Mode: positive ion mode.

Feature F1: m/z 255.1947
peakList = [(121.1009, 100, "C9H13+"), (109.1009, 89, "C8H13+"), (81.0698, 83, "C6H9+"), (195.1375, 61, "C12H19O2+"), (93.0697, 61, "C7H9+"), (161.1321, 52, "C12H17+"), (95.0853, 50, "C7H11+"), (107.0853, 48, "C8H11+"), (97.0646, 46, "C6H9O+"), (127.1114, 43, "C8H15O+"), (119.0852, 41, "C9H11+"), (157.1220, 40, "C9H17O2+"), (177.1634, 40, "C13H21+"), (111.1165, 38, "C8H15+"), (139.1113, 35, "C9H15O+"), (137.1321, 32, "C10H17+"), (159.1165, 31, "C12H15+"), (135.1164, 24, "C10H15+"), (237.1843, 24, "C15H25O2+"), (201.1632, 24, "C15H21+"), (115.0751, 23, "C6H11O2+"), (101.0595, 22, "C5H9O2+"), (163.1477, 22, "C12H19+"), (105.0696, 21, "C8H9+"), (145.1008, 20), (123.1165, 20, "C9H15+"), (133.1008, 19, "C10H13+"), (111.0801, 15, "C7H11O+"), (149.1322, 14, "C11H17+"), (85.0647, 14, "C5H9O+"), (83.0491, 14, "C5H7O+"), (83.0854, 13, "C6H11+"), (255.1931, 13, "C15H27O3+ precursor"), (79.0542, 13, "C6H7+"), (195.1737, 13, "C13H23O+"), (163.1114, 13)]
Interpretation: Ion formula C15H27O3+; adduct and structure open. (p = 1.00). tR 216 s.

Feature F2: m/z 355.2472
peakList = [(109.1009, 100, "C8H13+"), (123.1165, 95, "C9H15+"), (95.0853, 84, "C7H11+"), (81.0698, 76, "C6H9+"), (107.0853, 75, "C8H11+"), (121.1009, 73, "C9H13+"), (119.0852, 59, "C9H11+"), (133.1008, 56, "C10H13+"), (189.1632, 54, "C14H21+"), (147.1164, 49, "C11H15+"), (99.0438, 48, "C5H7O2+"), (149.1321, 44, "C11H17+"), (135.1164, 42, "C10H15+"), (163.1477, 42, "C12H19+"), (93.0697, 40, "C7H9+"), (319.2259, 37, "C20H31O3+"), (105.0696, 36, "C8H9+"), (101.0595, 36, "C5H9O2+"), (85.0647, 30, "C5H9O+"), (301.2148, 27, "C20H29O2+"), (113.0594, 27, "C6H9O2+"), (127.1114, 26, "C8H15O+"), (199.0959, 25, "C10H15O4+"), (97.0646, 25, "C6H9O+"), (177.1634, 24, "C13H21+"), (145.1008, 24, "C11H13+"), (137.1321, 23, "C10H17+"), (175.1479, 23, "C13H19+"), (83.0855, 23, "C6H11+"), (151.1114, 21, "C10H15O+"), (161.1320, 21, "C12H17+"), (207.1738, 21, "C14H23O+"), (159.1165, 19, "C12H15+"), (109.0645, 17, "C7H9O+"), (137.0958, 16, "C9H13O+"), (111.0801, 16, "C7H11O+")]
Interpretation: Ion formula C20H35O5+; adduct and structure open. Likely class: Prenol lipids. (p = 1.00). tR 222 s.

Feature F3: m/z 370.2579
peakList = [(121.1009, 100, "C9H13+"), (161.1321, 91, "C12H17+"), (119.0853, 79, "C9H11+"), (159.1165, 73, "C12H15+"), (203.1427, 69, "C14H19O+"), (107.0853, 59, "C8H11+"), (109.1009, 56, "C8H13+"), (147.1165, 55, "C11H15+"), (145.1008, 51, "C11H13+"), (133.1008, 46, "C10H13+"), (141.0542, 44, "C7H9O3+"), (81.0698, 44, "C6H9+"), (95.0853, 43, "C7H11+"), (335.2206, 43, "C20H31O4+"), (135.1164, 41, "C10H15+"), (317.2101, 40, "C20H29O3+"), (113.0595, 40, "C6H9O2+"), (175.1478, 38, "C13H19+"), (177.1633, 34, "C13H21+"), (105.0696, 33, "C8H9+"), (187.1477, 33, "C14H19+"), (99.0438, 31, "C5H7O2+"), (97.0646, 30, "C6H9O+"), (93.0697, 29, "C7H9+"), (163.1114, 27, "C11H15O+"), (127.1115, 27, "C8H15O+"), (161.0958, 27, "C11H13O+"), (163.1477, 27, "C12H19+"), (95.0489, 25, "C6H7O+"), (205.1582, 23, "C14H21O+"), (123.1165, 22, "C9H15+"), (137.1321, 21, "C10H17+"), (299.1993, 19, "C20H27O2+"), (85.0647, 19, "C5H9O+"), (149.0959, 19, "C10H13O+"), (165.0543, 18, "C9H9O3+")]
Interpretation: Ion formula C20H36NO5+; adduct and structure open. (p = 1.00). tR 229 s.

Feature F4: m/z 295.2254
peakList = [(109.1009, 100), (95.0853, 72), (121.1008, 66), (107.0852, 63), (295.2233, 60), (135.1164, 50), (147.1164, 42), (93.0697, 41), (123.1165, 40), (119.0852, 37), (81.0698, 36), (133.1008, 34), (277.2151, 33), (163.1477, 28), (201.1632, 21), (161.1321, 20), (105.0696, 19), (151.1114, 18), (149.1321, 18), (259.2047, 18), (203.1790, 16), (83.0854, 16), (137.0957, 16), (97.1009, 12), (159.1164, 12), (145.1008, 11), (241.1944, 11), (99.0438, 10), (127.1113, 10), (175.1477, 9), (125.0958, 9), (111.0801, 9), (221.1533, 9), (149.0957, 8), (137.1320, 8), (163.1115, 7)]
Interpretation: Unknown. tR 227 s.

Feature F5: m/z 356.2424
peakList = [(119.0852, 100, "C9H11+"), (121.1009, 100, "C9H13+"), (303.1943, 61, "C19H27O3+"), (107.0852, 60, "C8H11+"), (321.2055, 59, "C19H29O4+"), (133.1008, 56, "C10H13+"), (161.1321, 54, "C12H17+"), (109.0646, 51, "C7H9O+"), (147.1165, 48, "C11H15+"), (95.0853, 46, "C7H11+"), (81.0698, 45, "C6H9+"), (285.1841, 45, "C19H25O2+"), (109.1009, 44, "C8H13+"), (99.0438, 44, "C5H7O2+"), (159.1165, 42, "C12H15+"), (193.1217, 42, "C12H17O2+"), (93.0697, 41, "C7H9+"), (85.0647, 41, "C5H9O+"), (105.0696, 40, "C8H9+"), (145.1008, 37, "C11H13+"), (135.1164, 34, "C10H15+"), (225.1634, 29, "C17H21+"), (175.1114, 29, "C12H15O+"), (173.1320, 28, "C13H17+"), (339.2159, 27, "C19H31O5+"), (97.0646, 25, "C6H9O+"), (175.1478, 25, "C13H19+"), (123.1165, 24, "C9H15+"), (185.1320, 24, "C14H17+"), (135.0801, 23, "C9H11O+"), (181.1219, 22, "C11H17O2+"), (127.0751, 22, "C7H11O2+"), (303.2306, 21), (163.1112, 21, "C11H15O+"), (189.1269, 21, "C13H17O+"), (187.1478, 20, "C14H19+")]
Interpretation: Ion C19H34NO5+, likely [M+NH4]+ of C19H30O5; structure open. (p = 0.99). tR 220 s.

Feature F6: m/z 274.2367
peakList = [(95.0853, 100, "C7H11+"), (123.1165, 77, "C9H15+"), (109.1010, 76, "C8H13+"), (101.0595, 55, "C5H9O2+"), (81.0699, 52, "C6H9+"), (203.1791, 44, "C15H23+"), (83.0855, 38, "C6H11+"), (107.0853, 35, "C8H11+"), (121.1009, 32, "C9H13+"), (147.1165, 29, "C11H15+"), (163.1478, 28, "C12H19+"), (133.1009, 24, "C10H13+"), (179.1790, 23, "C13H23+"), (93.0697, 22, "C7H9+"), (119.0854, 21, "C9H11+"), (135.1165, 18, "C10H15+"), (161.1322, 18, "C12H17+"), (127.1114, 17, "C8H15O+"), (257.2104, 17, "C15H29O3+"), (105.0697, 17, "C8H9+"), (97.0646, 15, "C6H9O+"), (115.0750, 12, "C6H11O2+"), (97.1010, 11, "C7H13+"), (221.1896, 9, "C15H25O+"), (139.1478, 9, "C10H19+"), (239.2000, 8, "C15H27O2+"), (85.0647, 8, "C5H9O+"), (83.0491, 8, "C5H7O+"), (197.1895, 7, "C13H25O+"), (111.0799, 6, "C7H11O+"), (79.0542, 6, "C6H7+"), (137.1321, 6, "C10H17+"), (177.1635, 6, "C13H21+"), (175.1478, 5, "C13H19+"), (149.1327, 5, "C11H17+"), (99.0802, 5, "C6H11O+")]
Interpretation: Ion C15H32NO3+, likely [M+NH4]+ of C15H28O3; structure open. Likely class: Prenol lipids. (p = 0.95). tR 219 s.

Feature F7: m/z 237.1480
peakList = [(165.1272, 100, "C11H17O+"), (219.1378, 38, "C14H19O2+"), (219.1736, 31), (135.0802, 29, "C9H11O+"), (237.1466, 23, "C14H21O3+ precursor"), (95.0854, 21, "C7H11+"), (133.1009, 21, "C10H13+"), (121.1010, 20, "C9H13+"), (107.0852, 19, "C8H11+"), (109.1010, 18, "C8H13+"), (81.0699, 18, "C6H9+"), (191.1429, 18, "C13H19O+"), (135.1165, 17, "C10H15+"), (173.1321, 16, "C13H17+"), (93.0697, 16, "C7H9+"), (159.1166, 15, "C12H15+"), (145.1009, 15, "C11H13+"), (201.1635, 14), (119.0853, 13, "C9H11+"), (147.1165, 12, "C11H15+"), (105.0697, 12, "C8H9+"), (161.1323, 11, "C12H17+"), (163.1116, 11, "C11H15O+"), (137.0958, 10, "C9H13O+"), (191.1791, 10), (161.0958, 10, "C11H13O+"), (177.1269, 8, "C12H17O+"), (177.1629, 8), (123.1166, 8, "C9H15+"), (149.1324, 8, "C11H17+"), (131.0852, 7, "C10H11+"), (196.0911, 7), (91.0541, 7, "C7H7+"), (111.0802, 6, "C7H11O+"), (163.1476, 6, "C12H19+"), (123.0801, 6, "C8H11O+")]
Interpretation: Ion formula C14H21O3+; adduct and structure open. (p = 1.00). tR 214 s.

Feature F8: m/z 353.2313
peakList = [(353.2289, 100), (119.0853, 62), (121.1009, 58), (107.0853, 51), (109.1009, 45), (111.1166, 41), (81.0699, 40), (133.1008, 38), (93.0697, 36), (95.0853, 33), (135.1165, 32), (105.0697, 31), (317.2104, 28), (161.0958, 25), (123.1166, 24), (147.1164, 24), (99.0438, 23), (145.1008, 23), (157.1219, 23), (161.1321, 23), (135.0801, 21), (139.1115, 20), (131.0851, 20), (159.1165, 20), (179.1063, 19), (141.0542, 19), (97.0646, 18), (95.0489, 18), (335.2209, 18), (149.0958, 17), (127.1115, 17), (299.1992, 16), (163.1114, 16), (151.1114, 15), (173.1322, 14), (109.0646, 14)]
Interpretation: No annotation. tR 222 s.

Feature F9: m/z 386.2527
peakList = [(121.1009, 100, "C9H13+"), (333.2051, 98, "C20H29O4+"), (99.0438, 80, "C5H7O2+"), (119.0853, 66, "C9H11+"), (127.1115, 60, "C8H15O+"), (109.1010, 60, "C8H13+"), (163.1478, 58, "C12H19+"), (351.2159, 56, "C20H31O5+"), (161.1321, 50, "C12H17+"), (175.1478, 48, "C13H19+"), (81.0699, 44, "C6H9+"), (107.0853, 42, "C8H11+"), (159.1165, 42, "C12H15+"), (95.0853, 39, "C7H11+"), (225.1119, 34, "C12H17O4+"), (133.1010, 34, "C10H13+"), (193.0858, 32, "C11H13O3+"), (135.1165, 31, "C10H15+"), (93.0697, 30, "C7H9+"), (211.0960, 29, "C11H15O4+"), (315.1938, 28, "C20H27O3+"), (123.1166, 28, "C9H15+"), (203.1428, 27, "C14H19O+"), (139.1113, 27, "C9H15O+"), (147.1166, 26, "C11H15+"), (177.1633, 25, "C13H21+"), (187.1477, 25, "C14H19+"), (97.0646, 23, "C6H9O+"), (109.0646, 23, "C7H9O+"), (207.1011, 23, "C12H15O3+"), (165.0910, 22, "C10H13O2+"), (137.0959, 22, "C9H13O+"), (161.0958, 21, "C11H13O+"), (173.1322, 21, "C13H17+"), (145.1011, 20, "C11H13+"), (85.0646, 20, "C5H9O+")]
Interpretation: Ion formula C20H36NO6+; adduct and structure open. (p = 1.00). tR 219 s.

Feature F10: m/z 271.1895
peakList = [(95.0853, 100, "C7H11+"), (109.1009, 97, "C8H13+"), (81.0698, 76, "C6H9+"), (123.1165, 72, "C9H15+"), (121.1009, 66, "C9H13+"), (107.0853, 59, "C8H11+"), (161.1322, 55, "C12H17+"), (215.1791, 52), (149.1322, 52, "C11H17+"), (119.0853, 50, "C9H11+"), (147.1165, 46, "C11H15+"), (175.1478, 45, "C13H19+"), (159.1166, 42, "C12H15+"), (163.1478, 42, "C12H19+"), (133.1009, 38, "C10H13+"), (189.1633, 37, "C14H21+"), (201.1633, 35), (105.0696, 34, "C8H9+"), (93.0697, 33, "C7H9+"), (135.1164, 30, "C10H15+"), (173.1321, 23, "C13H17+"), (145.1009, 20, "C11H13+"), (253.1783, 18), (187.1478, 17, "C14H19+"), (177.1635, 15, "C13H21+"), (131.0852, 14, "C10H11+"), (83.0491, 14, "C5H7O+"), (83.0854, 14, "C6H11+"), (79.0541, 11, "C6H7+"), (229.1944, 11), (217.1583, 10, "C15H21O+"), (137.1322, 10, "C10H17+"), (199.1477, 9, "C15H19+"), (91.0540, 8, "C7H7+"), (101.0595, 8, "C5H9O2+"), (157.1009, 8, "C12H13+")]
Interpretation: Ion C15H27O4+, likely [M+H]+ of C15H26O4; structure open. (p = 0.89). tR 231 s.

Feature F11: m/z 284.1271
peakList = [(182.0961, 100, "C13H12N+"), (210.0910, 63, "C14H12NO+"), (256.1326, 50, "C16H18NO2+"), (165.0696, 12, "C13H9+"), (180.0803, 4, "C13H10N+"), (228.1015, 4, "C14H14NO2+"), (238.0848, 3), (167.0727, 2)]
Interpretation: Ion C17H18NO3+, likely [M+H]+ of C17H17NO3; structure open. (p = 0.95). tR 218 s.

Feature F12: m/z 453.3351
peakList = [(453.3354, 100, "C30H45O3+ precursor"), (149.1322, 11, "C11H17+"), (189.1633, 10, "C14H21+"), (407.3302, 10, "C29H43O+"), (435.3250, 9, "C30H43O2+"), (121.1009, 8, "C9H13+"), (107.0853, 8, "C8H11+"), (95.0854, 8, "C7H11+"), (135.1165, 7, "C10H15+"), (123.1165, 7, "C9H15+"), (175.1478, 6, "C13H19+"), (217.1582, 6, "C15H21O+"), (109.1010, 5, "C8H13+"), (119.0853, 5, "C9H11+"), (241.1946, 5, "C18H25+"), (161.1321, 4, "C12H17+"), (81.0699, 4, "C6H9+"), (93.0697, 4, "C7H9+"), (173.1322, 4, "C13H17+"), (147.1165, 4, "C11H15+"), (133.1008, 4, "C10H13+"), (285.2203, 3, "C20H29O+"), (389.3198, 3, "C29H41+"), (257.1894, 3, "C18H25O+"), (159.1165, 3, "C12H15+"), (177.1635, 3, "C13H21+"), (199.1475, 2, "C15H19+"), (163.1475, 2, "C12H19+"), (235.1686, 2, "C15H23O2+"), (303.1945, 2, "C19H27O3+"), (267.2100, 2, "C20H27+"), (145.1008, 2, "C11H13+"), (105.0696, 2, "C8H9+"), (135.0801, 2, "C9H11O+"), (299.2000, 2, "C20H27O2+"), (227.1789, 2, "C17H23+")]
Interpretation: Ion formula C30H45O3+; adduct and structure open. Likely class: Prenol lipids. (p = 1.00). tR 223 s.
Ranked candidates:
enoxolone, CC1(C(=O)O)CCC2(C)CCC3(C)C(=CC(=O)C4C5(C)CCC(O)C(C)(C)C5CCC43C)C2C1 as [M+H-H2O]+ 15%
CC1(C)CCC2(C(=O)O)CCC3(C)C(C(=O)C=C4C5(C)CC=CC(C)(C)C5CCC43C)C2C1 as [M+H]+ 7%
C=C(C)C1CCC2(C(=O)O)CCC3(C)C(CCC4C5(C)CCC(=O)C(C)(C)C5C(O)CC43C)C12 as [M+H-H2O]+ 6%
CC1(C(=O)O)CCC2(C)CCC3(C)C(=C2C1)CC(=O)C1C2(C)CC=CC(C)(C)C2CCC13C as [M+H]+ (in silico) 4%
something else 68%

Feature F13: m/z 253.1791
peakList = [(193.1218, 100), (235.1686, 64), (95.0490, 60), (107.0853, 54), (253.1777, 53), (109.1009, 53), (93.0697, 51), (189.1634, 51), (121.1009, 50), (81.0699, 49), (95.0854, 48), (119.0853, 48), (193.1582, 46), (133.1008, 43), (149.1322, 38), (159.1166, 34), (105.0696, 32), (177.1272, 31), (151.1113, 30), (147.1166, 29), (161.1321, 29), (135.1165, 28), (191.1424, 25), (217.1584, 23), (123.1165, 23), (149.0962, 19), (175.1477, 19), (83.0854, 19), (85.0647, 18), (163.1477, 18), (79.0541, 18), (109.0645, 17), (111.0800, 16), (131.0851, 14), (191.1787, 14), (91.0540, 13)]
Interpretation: Not annotated. tR 221 s.

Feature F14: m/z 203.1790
peakList = [(203.1791, 100, "C15H23+ precursor"), (147.1165, 53, "C11H15+"), (133.1009, 41, "C10H13+"), (119.0853, 40, "C9H11+"), (161.1322, 28, "C12H17+"), (109.1010, 28, "C8H13+"), (95.0853, 27, "C7H11+"), (105.0697, 27, "C8H9+"), (81.0699, 17, "C6H9+"), (107.0853, 16, "C8H11+"), (121.1009, 15, "C9H13+"), (93.0697, 10, "C7H9+"), (175.1478, 8, "C13H19+"), (123.1165, 8, "C9H15+"), (185.1355, 7), (145.1008, 6, "C11H13+"), (159.1167, 5, "C12H15+"), (91.0540, 5, "C7H7+"), (160.1245, 4), (83.0855, 3, "C6H11+"), (79.0544, 3, "C6H7+"), (143.0854, 3), (135.1164, 3, "C10H15+"), (95.0125, 3), (157.1009, 3), (117.0696, 2, "C9H9+"), (161.0967, 2), (131.0854, 2), (97.1010, 2), (111.0438, 1), (188.1556, 1), (96.0159, 1), (173.1322, 1), (147.0800, 1)]
Interpretation: Ion formula C15H23+; adduct and structure open. (p = 1.00). tR 225 s.

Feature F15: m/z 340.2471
peakList = [(119.0853, 100, "C9H11+"), (107.0853, 45, "C8H11+"), (287.1994, 41, "C19H27O2+"), (121.1009, 40, "C9H13+"), (187.1477, 38), (161.1321, 35, "C12H17+"), (305.2095, 30, "C19H29O3+"), (109.1009, 30, "C8H13+"), (161.0958, 29, "C11H13O+"), (133.1008, 28, "C10H13+"), (95.0853, 28, "C7H11+"), (93.0697, 26, "C7H9+"), (135.1164, 25, "C10H15+"), (145.1008, 24, "C11H13+"), (159.1165, 22, "C12H15+"), (147.1165, 19, "C11H15+"), (173.1321, 19, "C13H17+"), (81.0699, 19, "C6H9+"), (111.0438, 18, "C6H7O2+"), (105.0696, 15, "C8H9+"), (163.1478, 12, "C12H19+"), (241.1944, 12, "C18H25+"), (269.1891, 11, "C19H25O+"), (185.1321, 10, "C14H17+"), (123.1165, 9, "C9H15+"), (171.1165, 8, "C13H15+"), (157.1009, 8, "C12H13+"), (175.1115, 8, "C12H15O+"), (85.0647, 7, "C5H9O+"), (109.0646, 7, "C7H9O+"), (135.0802, 7, "C9H11O+"), (131.0851, 7, "C10H11+"), (139.1114, 7, "C9H15O+"), (163.1115, 7, "C11H15O+"), (199.1476, 7), (227.1789, 7, "C17H23+")]
Interpretation: Ion C19H34NO4+, likely [M+NH4]+ of C19H30O4; structure open. (p = 0.98). tR 231 s.

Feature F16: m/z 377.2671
peakList = [(147.1165, 100, "C11H15+"), (175.1114, 96, "C12H15O+"), (109.1010, 83, "C8H13+"), (145.1008, 80, "C11H13+"), (133.1009, 76, "C10H13+"), (359.2187, 67), (119.0853, 56, "C9H11+"), (159.1165, 50, "C12H15+"), (105.0697, 47, "C8H9+"), (157.1009, 45, "C12H13+"), (187.1477, 44, "C14H19+"), (181.0467, 43), (107.0853, 40, "C8H11+"), (165.0519, 39), (121.1009, 39, "C9H13+"), (199.1476, 39, "C15H19+"), (225.1636, 33), (161.1322, 31, "C12H17+"), (283.2045, 31, "C20H27O+"), (173.1322, 31, "C13H17+"), (171.1164, 30, "C13H15+"), (185.1320, 29, "C14H17+"), (81.0699, 28, "C6H9+"), (201.1633, 28, "C15H21+"), (241.1947, 27, "C18H25+"), (95.0853, 27, "C7H11+"), (301.2150, 27, "C20H29O2+"), (201.1270, 26, "C14H17O+"), (183.1163, 26, "C14H15+"), (243.1738, 26, "C17H23O+"), (93.0697, 25, "C7H9+"), (319.2262, 24, "C20H31O3+"), (359.2586, 22), (101.0595, 21, "C5H9O2+"), (241.1581, 20), (205.1584, 19, "C14H21O+")]
Interpretation: Tentative composition C23H37O4+. (p = 0.82). tR 222 s.

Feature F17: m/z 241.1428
peakList = [(181.1219, 100, "C11H17O2+"), (111.0438, 25, "C6H7O2+"), (223.1325, 19, "C13H19O3+"), (163.1114, 18, "C11H15O+"), (135.1165, 15, "C10H15+"), (177.1270, 13, "C12H17O+"), (135.0801, 11, "C9H11O+"), (107.0853, 10, "C8H11+"), (145.1008, 7, "C11H13+"), (205.1218, 6, "C13H17O2+"), (125.0594, 6, "C7H9O2+"), (121.1009, 6, "C9H13+"), (159.1165, 5, "C12H15+"), (95.0853, 5, "C7H11+"), (179.1427, 4, "C12H19O+"), (93.0697, 4, "C7H9+"), (123.0802, 4, "C8H11O+"), (241.1416, 4, "C13H21O4+ precursor"), (149.1322, 4), (139.0750, 3), (153.1270, 3), (181.0889, 3), (109.1009, 3), (81.0698, 2), (109.0646, 2), (121.0646, 2), (83.0491, 2)]
Interpretation: Ion C13H21O4+, likely [M+H]+ of C13H20O4; structure open. (p = 0.94). tR 220 s.

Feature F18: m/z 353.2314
peakList = [(121.1008, 100, "C9H13+"), (147.1164, 78, "C11H15+"), (119.0852, 65, "C9H11+"), (107.0852, 63, "C8H11+"), (145.1008, 62, "C11H13+"), (161.1321, 52, "C12H17+"), (109.1009, 51, "C8H13+"), (99.0438, 50, "C5H7O2+"), (81.0698, 46, "C6H9+"), (187.1476, 45, "C14H19+"), (127.1114, 40, "C8H15O+"), (105.0696, 40, "C8H9+"), (95.0853, 39, "C7H11+"), (97.0646, 39, "C6H9O+"), (133.1008, 36, "C10H13+"), (165.1270, 33, "C11H17O+"), (205.1582, 32, "C14H21O+"), (113.0594, 32, "C6H9O2+"), (101.0595, 29, "C5H9O2+"), (163.1113, 29, "C11H15O+"), (93.0697, 28, "C7H9+"), (163.1477, 28, "C12H19+"), (135.1163, 27, "C10H15+"), (85.0647, 24, "C5H9O+"), (159.1165, 24, "C12H15+"), (195.1010, 23, "C11H15O3+"), (177.1632, 23, "C13H21+"), (149.0957, 20, "C10H13O+"), (137.1321, 17, "C10H17+"), (131.0851, 16, "C10H11+"), (293.1736, 16, "C17H25O4+"), (139.1113, 16, "C9H15O+"), (223.1684, 15, "C14H23O2+"), (123.1164, 15, "C9H15+"), (191.1061, 14, "C12H15O2+"), (175.1477, 14, "C13H19+")]
Interpretation: Ion formula C20H33O5+; adduct and structure open. (p = 1.00). tR 230 s.

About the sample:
Acquired on: Q Exactive
This injection: method: C18 reverse phase, ESI positive, Q Exactive; extract: methanol-water (1:1); run type: standard; material: tobacco stain extract
Title: phase2 1000 teeth
